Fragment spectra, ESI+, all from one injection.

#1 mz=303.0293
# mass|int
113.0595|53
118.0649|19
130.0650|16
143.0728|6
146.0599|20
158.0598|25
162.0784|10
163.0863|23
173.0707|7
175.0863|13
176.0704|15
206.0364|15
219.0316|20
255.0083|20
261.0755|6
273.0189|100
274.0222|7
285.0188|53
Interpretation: C12H13Cl2N2O3+; most likely C12H12Cl2N2O3 as [M+H]+. No structure assigned. Retention 1.0 min.
Annotated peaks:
- m/z 113.0595 C6H9O2+
- m/z 118.0649 C8H8N+
- m/z 130.0650 C9H8N+
- m/z 146.0599 C9H8NO+
- m/z 158.0598 C10H8NO+
- m/z 162.0784 C9H10N2O+•
- m/z 163.0863 C9H11N2O+
- m/z 173.0707 C10H9N2O+
- m/z 175.0863 C10H11N2O+
- m/z 176.0704 C10H10NO2+
- m/z 206.0364 C11H9ClNO+ (CH4ClNO2 lost)
- m/z 219.0316 C11H8ClN2O+ (CH5ClO2 lost)
- m/z 255.0083 C11H9Cl2N2O+ (CH4O2 lost)
- m/z 273.0189 C11H11Cl2N2O2+ (CH2O lost)
- m/z 285.0188 C12H11Cl2N2O2+ (H2O lost)

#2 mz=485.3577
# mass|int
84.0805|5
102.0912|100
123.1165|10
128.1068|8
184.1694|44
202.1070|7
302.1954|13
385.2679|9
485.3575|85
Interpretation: C26H49N2O6+; most likely C26H48N2O6 as [M+H]+. No structure assigned. Retention 1.1 min.
Annotated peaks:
- m/z 84.0805 C5H10N+
- m/z 102.0912 C5H12NO+
- m/z 123.1165 C9H15+
- m/z 128.1068 C7H14NO+
- m/z 184.1694 C11H22NO+
- m/z 202.1070 C9H16NO4+
- m/z 302.1954 C15H28NO5+
- m/z 385.2679 C20H37N2O5+
- m/z 485.3575 precursor
Chance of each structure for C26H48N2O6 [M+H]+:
- CC1(C)CC(OC(=O)CCC(=O)OC2CC(C)(C)N(CCO)C(C)(C)C2)CC(C)(C)N1CCO, p=49%
- CCON1C(C)(C)CC(OC(=O)CCC(=O)OC2CC(C)(C)N(OCC)C(C)(C)C2)CC1(C)C, p=5%
- something else, p=46%

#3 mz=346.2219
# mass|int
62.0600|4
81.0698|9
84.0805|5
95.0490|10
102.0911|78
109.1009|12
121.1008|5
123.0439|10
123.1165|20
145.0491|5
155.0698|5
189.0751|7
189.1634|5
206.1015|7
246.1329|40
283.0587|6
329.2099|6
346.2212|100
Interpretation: C17H32NO6+; most likely C17H31NO6 as [M+H]+. No structure assigned. Retention 0.6 min.
Annotated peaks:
- m/z 62.0600 C2H8NO+
- m/z 81.0698 C6H9+
- m/z 84.0805 C5H10N+
- m/z 95.0490 C6H7O+
- m/z 102.0911 C5H12NO+
- m/z 109.1009 C8H13+
- m/z 121.1008 C9H13+
- m/z 123.0439 C7H7O2+
- m/z 123.1165 C9H15+
- m/z 145.0491 C6H9O4+
- m/z 155.0698 C8H11O3+
- m/z 189.0751 C8H13O5+
- m/z 189.1634 C14H21+
- m/z 206.1015 C8H16NO5+
- m/z 246.1329 C11H20NO5+
- m/z 346.2212 precursor
Chance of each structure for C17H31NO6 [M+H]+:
- CC1(C)CC(O)CC(C)(C)N1CCOC(=O)CCC(=O)OCCO (in silico), p=16%
- COC(=O)CC(OCCN1C(C)(C)CC(O)CC1(C)C)C(=O)OC, p=3%
- something else, p=81%

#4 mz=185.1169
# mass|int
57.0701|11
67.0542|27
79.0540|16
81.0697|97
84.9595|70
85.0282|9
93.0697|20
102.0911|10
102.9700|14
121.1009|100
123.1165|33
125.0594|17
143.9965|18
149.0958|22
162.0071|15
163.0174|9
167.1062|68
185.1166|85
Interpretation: C10H17O3+; most likely C10H16O3 as [M+H]+. No structure assigned. Retention 0.2 min.
Annotated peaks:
- m/z 57.0701 C4H9+
- m/z 67.0542 C5H7+
- m/z 79.0540 C6H7+
- m/z 81.0697 C6H9+
- m/z 85.0282 C4H5O2+
- m/z 93.0697 C7H9+ (C3H8O3 lost)
- m/z 121.1009 C9H13+ (CH2O2 + H2O lost)
- m/z 123.1165 C9H15+ (CH2O3 lost)
- m/z 125.0594 C7H9O2+ (C3H8O lost)
- m/z 149.0958 C10H13O+ (2 H2O lost)
- m/z 167.1062 C10H15O2+ (H2O lost)
- m/z 185.1166 precursor

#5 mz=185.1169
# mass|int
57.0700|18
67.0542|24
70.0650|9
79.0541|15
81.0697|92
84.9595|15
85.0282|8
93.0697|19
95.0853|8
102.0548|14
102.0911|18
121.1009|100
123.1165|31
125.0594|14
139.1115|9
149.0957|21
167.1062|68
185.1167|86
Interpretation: C10H17O3+; most likely C10H16O3 as [M+H]+. No structure assigned. Retention 0.8 min.
Annotated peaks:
- m/z 57.0700 C4H9+
- m/z 67.0542 C5H7+
- m/z 79.0541 C6H7+
- m/z 81.0697 C6H9+
- m/z 85.0282 C4H5O2+
- m/z 93.0697 C7H9+ (C3H8O3 lost)
- m/z 95.0853 C7H11+ (C3H6O3 lost)
- m/z 121.1009 C9H13+ (CH2O2 + H2O lost)
- m/z 123.1165 C9H15+ (CH2O3 lost)
- m/z 125.0594 C7H9O2+ (C3H8O lost)
- m/z 139.1115 C9H15O+ (CH2O2 lost)
- m/z 149.0957 C10H13O+ (2 H2O lost)
- m/z 167.1062 C10H15O2+ (H2O lost)
- m/z 185.1167 precursor

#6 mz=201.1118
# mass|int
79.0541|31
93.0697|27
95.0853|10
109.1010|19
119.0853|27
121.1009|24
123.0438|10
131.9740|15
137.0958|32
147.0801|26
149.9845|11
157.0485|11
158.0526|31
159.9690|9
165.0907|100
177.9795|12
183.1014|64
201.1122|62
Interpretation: Composition C10H17O4+; not identified further. Retention 0.8 min.
Annotated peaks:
- m/z 79.0541 C6H7+
- m/z 93.0697 C7H9+
- m/z 95.0853 C7H11+
- m/z 109.1010 C8H13+ (C2H4O4 lost)
- m/z 119.0853 C9H11+ (CH6O4 lost)
- m/z 121.1009 C9H13+ (CH4O4 lost)
- m/z 123.0438 C7H7O2+ (C3H10O2 lost)
- m/z 137.0958 C9H13O+ (CH2O2 + H2O lost)
- m/z 147.0801 C10H11O+ (3 H2O lost)
- m/z 157.0485 C7H9O4+ (C3H8 lost)
- m/z 165.0907 C10H13O2+ (2 H2O lost)
- m/z 183.1014 C10H15O3+ (H2O lost)
- m/z 201.1122 precursor

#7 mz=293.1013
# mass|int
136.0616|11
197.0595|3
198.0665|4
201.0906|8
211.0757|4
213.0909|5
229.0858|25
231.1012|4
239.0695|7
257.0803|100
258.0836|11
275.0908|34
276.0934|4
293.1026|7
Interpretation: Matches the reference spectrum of Altenuene. Formula C15H16O6, ion [M+H]+, structure c1c(OC)cc(O)c2c1C1=CC(O)C(O)CC1(C)OC2=O. Retention 0.6 min.
Annotated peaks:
- m/z 197.0595 C13H9O2+ (C2H8O4 lost)
- m/z 201.0906 C13H13O2+ (C2H4O4 lost)
- m/z 211.0757 C14H11O2+ (CH6O4 lost)
- m/z 213.0909 C14H13O2+ (CH4O4 lost)
- m/z 229.0858 C14H13O3+ (CH2O2 + H2O lost)
- m/z 231.1012 C14H15O3+ (CH2O3 lost)
- m/z 239.0695 C15H11O3+ (3 H2O lost)
- m/z 257.0803 C15H13O4+ (2 H2O lost)
- m/z 275.0908 C15H15O5+ (H2O lost)
- m/z 293.1026 precursor

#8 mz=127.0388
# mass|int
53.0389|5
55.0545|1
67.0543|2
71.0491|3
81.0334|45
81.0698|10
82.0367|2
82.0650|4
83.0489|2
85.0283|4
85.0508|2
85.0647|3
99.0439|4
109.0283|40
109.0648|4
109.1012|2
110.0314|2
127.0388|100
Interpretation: Composition C6H7O3+; not identified further. Retention 0.9 min.
Annotated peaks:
- m/z 53.0389 C4H5+ (C2H2O3 lost)
- m/z 71.0491 C4H7O+ (C2O2 lost)
- m/z 81.0334 C5H5O+ (CH2O2 lost)
- m/z 85.0283 C4H5O2+ (C2H2O lost)
- m/z 99.0439 C5H7O2+ (CO lost)
- m/z 109.0283 C6H5O2+ (H2O lost)
- m/z 127.0388 precursor

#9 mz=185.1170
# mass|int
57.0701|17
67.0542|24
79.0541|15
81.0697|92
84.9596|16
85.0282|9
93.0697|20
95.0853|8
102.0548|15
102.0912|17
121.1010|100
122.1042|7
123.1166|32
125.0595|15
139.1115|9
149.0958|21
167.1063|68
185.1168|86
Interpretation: C10H17O3+; most likely C10H16O3 as [M+H]+. No structure assigned. Retention 1.0 min.
Annotated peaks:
- m/z 57.0701 C4H9+
- m/z 67.0542 C5H7+
- m/z 79.0541 C6H7+
- m/z 81.0697 C6H9+
- m/z 85.0282 C4H5O2+
- m/z 93.0697 C7H9+ (C3H8O3 lost)
- m/z 95.0853 C7H11+ (C3H6O3 lost)
- m/z 121.1010 C9H13+ (CH2O2 + H2O lost)
- m/z 123.1166 C9H15+ (CH2O3 lost)
- m/z 125.0595 C7H9O2+ (C3H8O lost)
- m/z 139.1115 C9H15O+ (CH2O2 lost)
- m/z 149.0958 C10H13O+ (2 H2O lost)
- m/z 167.1063 C10H15O2+ (H2O lost)
- m/z 185.1168 precursor

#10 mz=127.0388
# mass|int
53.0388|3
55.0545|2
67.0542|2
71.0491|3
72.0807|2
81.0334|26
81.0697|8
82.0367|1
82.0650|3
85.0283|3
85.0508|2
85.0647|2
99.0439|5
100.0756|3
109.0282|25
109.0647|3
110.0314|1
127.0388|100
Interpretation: Composition C6H7O3+; not identified further. Retention 0.8 min.
Annotated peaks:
- m/z 53.0388 C4H5+ (C2H2O3 lost)
- m/z 55.0545 C4H7+ (C2O3 lost)
- m/z 71.0491 C4H7O+ (C2O2 lost)
- m/z 81.0334 C5H5O+ (CH2O2 lost)
- m/z 85.0283 C4H5O2+ (C2H2O lost)
- m/z 99.0439 C5H7O2+ (CO lost)
- m/z 109.0282 C6H5O2+ (H2O lost)
- m/z 127.0388 precursor

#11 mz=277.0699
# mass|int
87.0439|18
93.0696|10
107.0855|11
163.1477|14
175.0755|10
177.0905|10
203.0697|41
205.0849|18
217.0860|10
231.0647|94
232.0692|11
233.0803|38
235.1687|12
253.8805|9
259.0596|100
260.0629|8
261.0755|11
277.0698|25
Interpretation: C14H13O6+; most likely C14H12O6 as [M+H]+. No structure assigned. Retention 0.7 min.
Annotated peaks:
- m/z 87.0439 C4H7O2+
- m/z 93.0696 C7H9+
- m/z 175.0755 C11H11O2+
- m/z 177.0905 C11H13O2+ (C3O4 lost)
- m/z 203.0697 C12H11O3+ (C2H2O3 lost)
- m/z 205.0849 C12H13O3+ (C2O3 lost)
- m/z 231.0647 C13H11O4+ (CH2O2 lost)
- m/z 233.0803 C13H13O4+ (CO2 lost)
- m/z 259.0596 C14H11O5+ (H2O lost)
- m/z 277.0698 precursor

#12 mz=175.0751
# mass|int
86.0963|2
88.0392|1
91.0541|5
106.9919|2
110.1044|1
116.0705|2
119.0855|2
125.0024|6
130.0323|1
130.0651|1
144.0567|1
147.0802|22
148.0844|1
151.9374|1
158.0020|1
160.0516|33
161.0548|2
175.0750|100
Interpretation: Composition C11H11O2+; not identified further. Retention 0.9 min.
Annotated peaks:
- m/z 91.0541 C7H7+ (C4H4O2 lost)
- m/z 119.0855 C9H11+ (C2O2 lost)
- m/z 147.0802 C10H11O+ (CO lost)
- m/z 160.0516 C10H8O2+•
- m/z 175.0750 precursor
Chance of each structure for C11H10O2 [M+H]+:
- Menadiol, Cc1cc(O)c2ccccc2c1O, p=18%
- something else, p=82%

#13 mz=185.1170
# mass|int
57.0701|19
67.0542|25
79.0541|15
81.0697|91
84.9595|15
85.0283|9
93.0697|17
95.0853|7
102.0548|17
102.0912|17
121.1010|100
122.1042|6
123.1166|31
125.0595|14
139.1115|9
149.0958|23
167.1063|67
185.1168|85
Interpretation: C10H17O3+; most likely C10H16O3 as [M+H]+. No structure assigned. Retention 1.2 min.
Annotated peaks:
- m/z 57.0701 C4H9+
- m/z 67.0542 C5H7+
- m/z 79.0541 C6H7+
- m/z 81.0697 C6H9+
- m/z 85.0283 C4H5O2+
- m/z 93.0697 C7H9+ (C3H8O3 lost)
- m/z 95.0853 C7H11+ (C3H6O3 lost)
- m/z 121.1010 C9H13+ (CH2O2 + H2O lost)
- m/z 123.1166 C9H15+ (CH2O3 lost)
- m/z 125.0595 C7H9O2+ (C3H8O lost)
- m/z 139.1115 C9H15O+ (CH2O2 lost)
- m/z 149.0958 C10H13O+ (2 H2O lost)
- m/z 167.1063 C10H15O2+ (H2O lost)
- m/z 185.1168 precursor

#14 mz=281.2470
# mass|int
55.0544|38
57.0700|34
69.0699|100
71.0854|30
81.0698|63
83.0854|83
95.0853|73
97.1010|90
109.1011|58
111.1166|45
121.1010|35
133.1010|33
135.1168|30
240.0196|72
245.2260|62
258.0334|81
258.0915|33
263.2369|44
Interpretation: Composition C18H33O2+; not identified further. Retention 1.0 min.
Annotated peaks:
- m/z 55.0544 C4H7+
- m/z 57.0700 C4H9+
- m/z 69.0699 C5H9+
- m/z 71.0854 C5H11+
- m/z 81.0698 C6H9+
- m/z 83.0854 C6H11+
- m/z 95.0853 C7H11+
- m/z 97.1010 C7H13+
- m/z 109.1011 C8H13+
- m/z 111.1166 C8H15+
- m/z 121.1010 C9H13+
- m/z 133.1010 C10H13+
- m/z 135.1168 C10H15+
- m/z 245.2260 C18H29+ (2 H2O lost)
- m/z 263.2369 C18H31O+ (H2O lost)

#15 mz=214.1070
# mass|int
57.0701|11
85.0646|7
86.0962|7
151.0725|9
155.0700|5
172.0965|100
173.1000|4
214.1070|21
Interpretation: Composition C10H16NO4+; not identified further. Retention 0.6 min.
Annotated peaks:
- m/z 57.0701 C4H9+
- m/z 85.0646 C5H9O+
- m/z 86.0962 C5H12N+
- m/z 155.0700 C8H11O3+ (C2H5NO lost)
- m/z 172.0965 C8H14NO3+ (C2H2O lost)
- m/z 214.1070 precursor

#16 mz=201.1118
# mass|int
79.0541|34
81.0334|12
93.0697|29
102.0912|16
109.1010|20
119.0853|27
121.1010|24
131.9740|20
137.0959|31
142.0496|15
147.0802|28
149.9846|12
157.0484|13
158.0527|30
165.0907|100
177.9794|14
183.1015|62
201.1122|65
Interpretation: Composition C10H17O4+; not identified further. Retention 0.4 min.
Annotated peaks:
- m/z 79.0541 C6H7+
- m/z 81.0334 C5H5O+
- m/z 93.0697 C7H9+
- m/z 109.1010 C8H13+ (C2H4O4 lost)
- m/z 119.0853 C9H11+ (CH6O4 lost)
- m/z 121.1010 C9H13+ (CH4O4 lost)
- m/z 137.0959 C9H13O+ (CH2O2 + H2O lost)
- m/z 147.0802 C10H11O+ (3 H2O lost)
- m/z 157.0484 C7H9O4+ (C3H8 lost)
- m/z 165.0907 C10H13O2+ (2 H2O lost)
- m/z 183.1015 C10H15O3+ (H2O lost)
- m/z 201.1122 precursor

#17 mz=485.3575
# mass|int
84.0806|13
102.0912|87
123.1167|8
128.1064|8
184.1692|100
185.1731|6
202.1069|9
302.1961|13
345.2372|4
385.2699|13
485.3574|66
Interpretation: C26H49N2O6+; most likely C26H48N2O6 as [M+H]+. No structure assigned. Likely class: Piperidines. Retention 0.7 min.
Annotated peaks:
- m/z 84.0806 C5H10N+
- m/z 102.0912 C5H12NO+
- m/z 123.1167 C9H15+
- m/z 128.1064 C7H14NO+
- m/z 184.1692 C11H22NO+
- m/z 202.1069 C9H16NO4+
- m/z 302.1961 C15H28NO5+
- m/z 385.2699 C20H37N2O5+
- m/z 485.3574 precursor
Chance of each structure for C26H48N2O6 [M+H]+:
- CC1(C)CC(OC(=O)CCC(=O)OC2CC(C)(C)N(CCO)C(C)(C)C2)CC(C)(C)N1CCO, p=49%
- CCON1C(C)(C)CC(OC(=O)CCC(=O)OC2CC(C)(C)N(OCC)C(C)(C)C2)CC1(C)C, p=5%
- something else, p=46%

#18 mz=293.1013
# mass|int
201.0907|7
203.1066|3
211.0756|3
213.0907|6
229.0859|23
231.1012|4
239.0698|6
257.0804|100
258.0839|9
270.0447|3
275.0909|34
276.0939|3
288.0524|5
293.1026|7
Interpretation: Neutral formula C15H16O6 ([M+H]+); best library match Altenuene, SMILES COc1cc(O)c2c(c1)C1=CC(O)C(O)CC1(C)OC2=O. Retention 1.0 min.
Annotated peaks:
- m/z 201.0907 C13H13O2+ (C2H4O4 lost)
- m/z 203.1066 C13H15O2+ (C2H2O4 lost)
- m/z 211.0756 C14H11O2+ (CH6O4 lost)
- m/z 213.0907 C14H13O2+ (CH4O4 lost)
- m/z 229.0859 C14H13O3+ (CH2O2 + H2O lost)
- m/z 231.1012 C14H15O3+ (CH2O3 lost)
- m/z 239.0698 C15H11O3+ (3 H2O lost)
- m/z 257.0804 C15H13O4+ (2 H2O lost)
- m/z 275.0909 C15H15O5+ (H2O lost)
- m/z 293.1026 precursor

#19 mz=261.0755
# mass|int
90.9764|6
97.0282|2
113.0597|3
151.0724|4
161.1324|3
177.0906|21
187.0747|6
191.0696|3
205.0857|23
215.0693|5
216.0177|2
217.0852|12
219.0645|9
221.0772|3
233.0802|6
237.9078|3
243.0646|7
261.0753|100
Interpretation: C14H13O5+; most likely C14H12O5 as [M+H]+. No structure assigned. Retention 0.8 min.
Annotated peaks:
- m/z 97.0282 C5H5O2+
- m/z 113.0597 C6H9O2+
- m/z 177.0906 C11H13O2+ (C3O3 lost)
- m/z 187.0747 C12H11O2+ (C2H2O3 lost)
- m/z 191.0696 C11H11O3+ (C3H2O2 lost)
- m/z 205.0857 C12H13O3+ (C2O2 lost)
- m/z 215.0693 C13H11O3+ (CH2O2 lost)
- m/z 217.0852 C13H13O3+ (CO2 lost)
- m/z 219.0645 C12H11O4+ (C2H2O lost)
- m/z 233.0802 C13H13O4+ (CO lost)
- m/z 243.0646 C14H11O4+ (H2O lost)
- m/z 261.0753 precursor
Chance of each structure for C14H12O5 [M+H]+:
- COc1cc(O)c2c(=O)oc3c(c2c1)C(=O)CC3C, p=6%
- 1-deoxyrubralactone, COc1cc(O)c2c(=O)oc3c(c2c1)C(C)CC3=O, p=6%
- 6-hydroxy-2,3,8-trimethyl-4-oxochromene-5,7-dicarbaldehyde, Cc1oc2c(C)c(C=O)c(O)c(C=O)c2c(=O)c1C, p=4%
- something else, p=84%

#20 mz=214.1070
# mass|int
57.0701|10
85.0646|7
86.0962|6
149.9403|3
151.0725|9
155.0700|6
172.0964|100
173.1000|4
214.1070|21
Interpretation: Composition C10H16NO4+; not identified further. Retention 1.0 min.
Annotated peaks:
- m/z 57.0701 C4H9+
- m/z 85.0646 C5H9O+
- m/z 86.0962 C5H12N+
- m/z 155.0700 C8H11O3+ (C2H5NO lost)
- m/z 172.0964 C8H14NO3+ (C2H2O lost)
- m/z 214.1070 precursor

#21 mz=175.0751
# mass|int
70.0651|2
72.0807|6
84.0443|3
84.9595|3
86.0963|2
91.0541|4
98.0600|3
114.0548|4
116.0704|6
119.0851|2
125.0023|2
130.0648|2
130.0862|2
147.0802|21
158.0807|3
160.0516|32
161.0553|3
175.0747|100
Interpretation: Composition C11H11O2+; not identified further. Retention 0.3 min.
Annotated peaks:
- m/z 91.0541 C7H7+ (C4H4O2 lost)
- m/z 119.0851 C9H11+ (C2O2 lost)
- m/z 147.0802 C10H11O+ (CO lost)
- m/z 160.0516 C10H8O2+•
- m/z 175.0747 precursor

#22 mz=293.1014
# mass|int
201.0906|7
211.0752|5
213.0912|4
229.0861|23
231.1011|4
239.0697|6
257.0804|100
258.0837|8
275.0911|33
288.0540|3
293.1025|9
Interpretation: Level 2: Altenuene | C15H16O6 | [M+H]+ | O(C)c1cc(O)c2c(c1)C1=CC(O)C(O)CC1(C)OC2=O. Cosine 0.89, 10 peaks. Retention 0.8 min.
Annotated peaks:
- m/z 201.0906 C13H13O2+ (C2H4O4 lost)
- m/z 211.0752 C14H11O2+ (CH6O4 lost)
- m/z 213.0912 C14H13O2+ (CH4O4 lost)
- m/z 229.0861 C14H13O3+ (CH2O2 + H2O lost)
- m/z 231.1011 C14H15O3+ (CH2O3 lost)
- m/z 239.0697 C15H11O3+ (3 H2O lost)
- m/z 257.0804 C15H13O4+ (2 H2O lost)
- m/z 275.0911 C15H15O5+ (H2O lost)
- m/z 293.1025 precursor

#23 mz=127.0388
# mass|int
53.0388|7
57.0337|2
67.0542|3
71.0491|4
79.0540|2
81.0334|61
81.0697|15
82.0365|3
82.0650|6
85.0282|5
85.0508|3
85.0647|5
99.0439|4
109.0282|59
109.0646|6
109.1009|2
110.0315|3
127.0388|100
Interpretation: Composition C6H7O3+; not identified further. Retention 1.1 min.
Annotated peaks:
- m/z 53.0388 C4H5+ (C2H2O3 lost)
- m/z 71.0491 C4H7O+ (C2O2 lost)
- m/z 81.0334 C5H5O+ (CH2O2 lost)
- m/z 85.0282 C4H5O2+ (C2H2O lost)
- m/z 99.0439 C5H7O2+ (CO lost)
- m/z 109.0282 C6H5O2+ (H2O lost)
- m/z 127.0388 precursor

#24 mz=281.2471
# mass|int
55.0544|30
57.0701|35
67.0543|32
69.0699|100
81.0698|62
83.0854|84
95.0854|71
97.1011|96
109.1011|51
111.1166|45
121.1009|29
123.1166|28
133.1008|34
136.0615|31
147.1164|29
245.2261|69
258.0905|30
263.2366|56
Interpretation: Composition C18H33O2+; not identified further. Likely class: Fatty Acyls. Retention 0.9 min.
Annotated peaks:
- m/z 55.0544 C4H7+
- m/z 57.0701 C4H9+
- m/z 67.0543 C5H7+
- m/z 69.0699 C5H9+
- m/z 81.0698 C6H9+
- m/z 83.0854 C6H11+
- m/z 95.0854 C7H11+
- m/z 97.1011 C7H13+
- m/z 109.1011 C8H13+
- m/z 111.1166 C8H15+
- m/z 121.1009 C9H13+
- m/z 123.1166 C9H15+
- m/z 133.1008 C10H13+
- m/z 147.1164 C11H15+
- m/z 245.2261 C18H29+ (2 H2O lost)
- m/z 263.2366 C18H31O+ (H2O lost)

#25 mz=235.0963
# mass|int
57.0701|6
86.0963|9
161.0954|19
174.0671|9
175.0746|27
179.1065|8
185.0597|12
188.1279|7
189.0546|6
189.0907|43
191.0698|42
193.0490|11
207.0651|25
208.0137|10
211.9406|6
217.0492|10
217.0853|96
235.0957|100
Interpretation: C13H15O4+; most likely C13H14O4 as [M+H]+. No structure assigned. Retention 0.4 min.
Annotated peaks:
- m/z 57.0701 C4H9+
- m/z 161.0954 C11H13O+ (C2H2O3 lost)
- m/z 175.0746 C11H11O2+ (C2H4O2 lost)
- m/z 179.1065 C11H15O2+ (C2O2 lost)
- m/z 185.0597 C12H9O2+ (CH6O2 lost)
- m/z 189.0546 C11H9O3+ (C2H6O lost)
- m/z 189.0907 C12H13O2+ (CH2O2 lost)
- m/z 191.0698 C11H11O3+ (C2H4O lost)
- m/z 193.0490 C10H9O4+ (C3H6 lost)
- m/z 207.0651 C11H11O4+ (C2H4 lost)
- m/z 217.0853 C13H13O3+ (H2O lost)
- m/z 235.0957 precursor

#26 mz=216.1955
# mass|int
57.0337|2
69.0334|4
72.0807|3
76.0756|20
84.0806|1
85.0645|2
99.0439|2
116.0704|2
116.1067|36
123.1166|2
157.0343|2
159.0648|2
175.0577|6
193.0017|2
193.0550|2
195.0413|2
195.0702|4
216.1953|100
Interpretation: C12H26NO2+; most likely C12H25NO2 as [M+H]+. No structure assigned. Retention 0.3 min.
Annotated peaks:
- m/z 57.0337 C3H5O+
- m/z 69.0334 C4H5O+
- m/z 72.0807 C4H10N+
- m/z 76.0756 C3H10NO+
- m/z 84.0806 C5H10N+
- m/z 85.0645 C5H9O+
- m/z 99.0439 C5H7O2+
- m/z 116.0704 C5H10NO2+
- m/z 116.1067 C6H14NO+
- m/z 123.1166 C9H15+ (C3H11NO2 lost)
- m/z 216.1953 precursor

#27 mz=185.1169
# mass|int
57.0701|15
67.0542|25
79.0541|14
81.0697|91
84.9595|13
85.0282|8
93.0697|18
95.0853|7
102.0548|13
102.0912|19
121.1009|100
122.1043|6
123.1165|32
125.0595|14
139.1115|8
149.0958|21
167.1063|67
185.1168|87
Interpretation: C10H17O3+; most likely C10H16O3 as [M+H]+. No structure assigned. Retention 0.4 min.
Annotated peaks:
- m/z 57.0701 C4H9+
- m/z 67.0542 C5H7+
- m/z 79.0541 C6H7+
- m/z 81.0697 C6H9+
- m/z 85.0282 C4H5O2+
- m/z 93.0697 C7H9+ (C3H8O3 lost)
- m/z 95.0853 C7H11+ (C3H6O3 lost)
- m/z 121.1009 C9H13+ (CH2O2 + H2O lost)
- m/z 123.1165 C9H15+ (CH2O3 lost)
- m/z 125.0595 C7H9O2+ (C3H8O lost)
- m/z 139.1115 C9H15O+ (CH2O2 lost)
- m/z 149.0958 C10H13O+ (2 H2O lost)
- m/z 167.1063 C10H15O2+ (H2O lost)
- m/z 185.1168 precursor

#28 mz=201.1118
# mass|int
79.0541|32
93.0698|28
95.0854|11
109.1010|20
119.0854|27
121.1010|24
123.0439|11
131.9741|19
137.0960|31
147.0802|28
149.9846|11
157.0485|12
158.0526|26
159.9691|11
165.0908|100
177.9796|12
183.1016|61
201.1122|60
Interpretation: Composition C10H17O4+; not identified further. Retention 1.0 min.
Annotated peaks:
- m/z 79.0541 C6H7+
- m/z 93.0698 C7H9+
- m/z 95.0854 C7H11+
- m/z 109.1010 C8H13+ (C2H4O4 lost)
- m/z 119.0854 C9H11+ (CH6O4 lost)
- m/z 121.1010 C9H13+ (CH4O4 lost)
- m/z 123.0439 C7H7O2+ (C3H10O2 lost)
- m/z 137.0960 C9H13O+ (CH2O2 + H2O lost)
- m/z 147.0802 C10H11O+ (3 H2O lost)
- m/z 157.0485 C7H9O4+ (C3H8 lost)
- m/z 165.0908 C10H13O2+ (2 H2O lost)
- m/z 183.1016 C10H15O3+ (H2O lost)
- m/z 201.1122 precursor

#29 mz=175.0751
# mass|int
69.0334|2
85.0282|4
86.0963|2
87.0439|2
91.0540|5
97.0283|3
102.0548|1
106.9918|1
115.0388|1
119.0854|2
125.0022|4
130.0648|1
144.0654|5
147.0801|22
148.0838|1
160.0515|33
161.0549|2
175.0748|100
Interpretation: Composition C11H11O2+; not identified further. Retention 0.5 min.
Annotated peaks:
- m/z 69.0334 C4H5O+
- m/z 85.0282 C4H5O2+ (C7H6 lost)
- m/z 87.0439 C4H7O2+ (C7H4 lost)
- m/z 91.0540 C7H7+ (C4H4O2 lost)
- m/z 97.0283 C5H5O2+ (C6H6 lost)
- m/z 119.0854 C9H11+ (C2O2 lost)
- m/z 147.0801 C10H11O+ (CO lost)
- m/z 160.0515 C10H8O2+•
- m/z 175.0748 precursor
Chance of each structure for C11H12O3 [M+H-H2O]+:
- methyl 4-methoxycinnamate, COC(=O)C=Cc1ccc(OC)cc1, p=6%
- Dehydrozingerone, COc1cc(C=CC(C)=O)ccc1O, p=4%
- something else, p=90%

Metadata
Source: Alternaria
Mass spectrometer: Q Exactive
Time: 3 weeks
Method: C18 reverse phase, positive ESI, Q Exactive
Material: fungal culture extract
Extract: ethyl acetate
Study: Chemical and Genetic Fungal Diversity
